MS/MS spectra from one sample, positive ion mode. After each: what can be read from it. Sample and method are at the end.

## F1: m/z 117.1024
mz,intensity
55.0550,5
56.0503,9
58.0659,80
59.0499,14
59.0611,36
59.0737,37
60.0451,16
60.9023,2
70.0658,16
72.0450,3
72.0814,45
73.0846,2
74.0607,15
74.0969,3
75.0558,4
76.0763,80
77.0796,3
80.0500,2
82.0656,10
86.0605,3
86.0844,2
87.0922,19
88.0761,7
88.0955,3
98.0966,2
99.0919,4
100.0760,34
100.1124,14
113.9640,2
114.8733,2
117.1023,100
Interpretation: Ion formula C5H13N2O+; adduct and structure open. Observed at 0.3 min.
Peak formulas, by exact mass: m/z 55.0550 C4H7+ loss of CH6N2O; m/z 56.0503 C3H6N+ loss of C2H7NO; m/z 58.0659 C3H8N+ loss of C2H5NO; m/z 59.0499 C3H7O+ loss of C2H6N2; m/z 59.0611 C2H7N2+ loss of C3H6O; m/z 60.0451 C2H6NO+ loss of C3H7N; m/z 70.0658 C4H8N+ loss of CH5NO; m/z 72.0814 C4H10N+ loss of CH3NO; m/z 74.0607 C3H8NO+ loss of C2H5N; m/z 75.0558 C2H7N2O+ loss of C3H6; m/z 76.0763 C3H10NO+ loss of C2H3N; m/z 82.0656 C5H8N+ loss of H2O + NH3; m/z 87.0922 C4H11N2+ loss of CH2O; m/z 88.0761 C4H10NO+ loss of CH3N; m/z 99.0919 C5H11N2+ loss of H2O; m/z 100.0760 C5H10NO+ loss of NH3; m/z 117.1023 precursor

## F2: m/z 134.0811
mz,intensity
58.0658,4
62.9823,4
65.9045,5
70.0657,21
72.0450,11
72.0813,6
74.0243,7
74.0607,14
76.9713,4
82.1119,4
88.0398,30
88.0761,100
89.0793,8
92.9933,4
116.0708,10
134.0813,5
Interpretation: Ion formula C5H12NO3+; adduct and structure open. Another ion of the same compound would help confirm this. Observed at 0.3 min.
Peak formulas, by exact mass: m/z 58.0658 C3H8N+ loss of C2H4O3; m/z 70.0657 C4H8N+ loss of CH2O2 + H2O; m/z 72.0450 C3H6NO+ loss of C2H6O2; m/z 72.0813 C4H10N+ loss of CH2O3; m/z 74.0243 C2H4NO2+ loss of C3H8O; m/z 74.0607 C3H8NO+ loss of C2H4O2; m/z 88.0398 C3H6NO2+ loss of C2H6O; m/z 88.0761 C4H10NO+ loss of CH2O2; m/z 116.0708 C5H10NO2+ loss of H2O; m/z 134.0813 precursor

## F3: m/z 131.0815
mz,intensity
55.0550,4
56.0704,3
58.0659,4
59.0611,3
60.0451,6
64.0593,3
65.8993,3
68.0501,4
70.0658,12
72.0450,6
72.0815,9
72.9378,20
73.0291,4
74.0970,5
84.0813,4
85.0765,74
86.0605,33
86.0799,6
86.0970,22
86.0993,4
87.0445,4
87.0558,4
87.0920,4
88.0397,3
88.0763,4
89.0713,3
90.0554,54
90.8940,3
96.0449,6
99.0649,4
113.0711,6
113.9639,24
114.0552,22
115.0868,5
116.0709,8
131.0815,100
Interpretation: Ion formula C5H11N2O2+; adduct and structure open. Likely class: Carboxylic acids and derivatives. Observed at 0.6 min.
Peak formulas, by exact mass: m/z 55.0550 C4H7+ loss of CH4N2O2; m/z 58.0659 C3H8N+ loss of C2H3NO2; m/z 59.0611 C2H7N2+ loss of C3H4O2; m/z 60.0451 C2H6NO+ loss of C3H5NO; m/z 68.0501 C4H6N+ loss of CH5NO2; m/z 70.0658 C4H8N+ loss of CH3NO2; m/z 72.0450 C3H6NO+ loss of C2H5NO; m/z 72.0815 C4H10N+ loss of CHNO2; m/z 73.0291 C3H5O2+ loss of C2H6N2; m/z 85.0765 C4H9N2+ loss of CH2O2; m/z 86.0605 C4H8NO+ loss of CH3NO; m/z 87.0445 C4H7O2+ loss of CH4N2; m/z 87.0558 C3H7N2O+ loss of C2H4O; m/z 87.0920 C4H11N2+ loss of CO2; m/z 88.0397 C3H6NO2+ loss of C2H5N; m/z 88.0763 C4H10NO+ loss of HNCO; m/z 89.0713 C3H9N2O+ loss of C2H2O; m/z 90.0554 C3H8NO2+ loss of C2H3N; m/z 96.0449 C5H6NO+ loss of H2O + NH3; m/z 113.0711 C5H9N2O+ loss of H2O; m/z 114.0552 C5H8NO2+ loss of NH3; m/z 131.0815 precursor

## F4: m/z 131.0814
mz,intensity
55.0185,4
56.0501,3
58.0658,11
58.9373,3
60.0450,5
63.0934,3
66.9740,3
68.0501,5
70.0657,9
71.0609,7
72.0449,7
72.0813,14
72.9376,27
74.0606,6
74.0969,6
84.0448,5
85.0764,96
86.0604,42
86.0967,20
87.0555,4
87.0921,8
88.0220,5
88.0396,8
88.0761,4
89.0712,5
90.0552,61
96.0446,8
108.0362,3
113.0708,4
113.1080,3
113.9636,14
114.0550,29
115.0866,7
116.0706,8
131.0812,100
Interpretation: Ion formula C5H11N2O2+; adduct and structure open. Likely class: Carboxylic acids and derivatives. Observed at 1.1 min.
Peak formulas, by exact mass: m/z 55.0185 C3H3O+ loss of C2H8N2O; m/z 58.0658 C3H8N+ loss of C2H3NO2; m/z 60.0450 C2H6NO+ loss of C3H5NO; m/z 68.0501 C4H6N+ loss of CH5NO2; m/z 70.0657 C4H8N+ loss of CH3NO2; m/z 71.0609 C3H7N2+ loss of C2H4O2; m/z 72.0449 C3H6NO+ loss of C2H5NO; m/z 72.0813 C4H10N+ loss of CHNO2; m/z 74.0606 C3H8NO+ loss of C2H3NO; m/z 84.0448 C4H6NO+ loss of CH5NO; m/z 85.0764 C4H9N2+ loss of CH2O2; m/z 86.0604 C4H8NO+ loss of CH3NO; m/z 87.0555 C3H7N2O+ loss of C2H4O; m/z 87.0921 C4H11N2+ loss of CO2; m/z 88.0396 C3H6NO2+ loss of C2H5N; m/z 88.0761 C4H10NO+ loss of HNCO; m/z 89.0712 C3H9N2O+ loss of C2H2O; m/z 90.0552 C3H8NO2+ loss of C2H3N; m/z 96.0446 C5H6NO+ loss of H2O + NH3; m/z 113.0708 C5H9N2O+ loss of H2O; m/z 114.0550 C5H8NO2+ loss of NH3; m/z 131.0812 precursor

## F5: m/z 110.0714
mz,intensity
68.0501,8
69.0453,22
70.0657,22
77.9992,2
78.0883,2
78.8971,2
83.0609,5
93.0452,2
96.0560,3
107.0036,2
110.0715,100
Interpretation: Ion formula C5H8N3+; adduct and structure open. Observed at 5.7 min.
Peak formulas, by exact mass: m/z 68.0501 C4H6N+ loss of CH2N2; m/z 69.0453 C3H5N2+ loss of C2H3N; m/z 70.0657 C4H8N+ loss of CN2; m/z 83.0609 C4H7N2+ loss of HCN; m/z 93.0452 C5H5N2+ loss of NH3; m/z 96.0560 C4H6N3+ loss of CH2; m/z 110.0715 precursor

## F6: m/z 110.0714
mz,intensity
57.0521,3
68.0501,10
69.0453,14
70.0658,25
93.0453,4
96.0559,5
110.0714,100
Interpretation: Ion formula C5H8N3+; adduct and structure open. Observed at 6.1 min.
Peak formulas, by exact mass: m/z 68.0501 C4H6N+ loss of CH2N2; m/z 69.0453 C3H5N2+ loss of C2H3N; m/z 70.0658 C4H8N+ loss of CN2; m/z 93.0453 C5H5N2+ loss of NH3; m/z 96.0559 C4H6N3+ loss of CH2; m/z 110.0714 precursor

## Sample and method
Instrument: Q Exactive
Study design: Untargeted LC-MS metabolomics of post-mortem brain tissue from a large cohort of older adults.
Sample: run type: blank
Project: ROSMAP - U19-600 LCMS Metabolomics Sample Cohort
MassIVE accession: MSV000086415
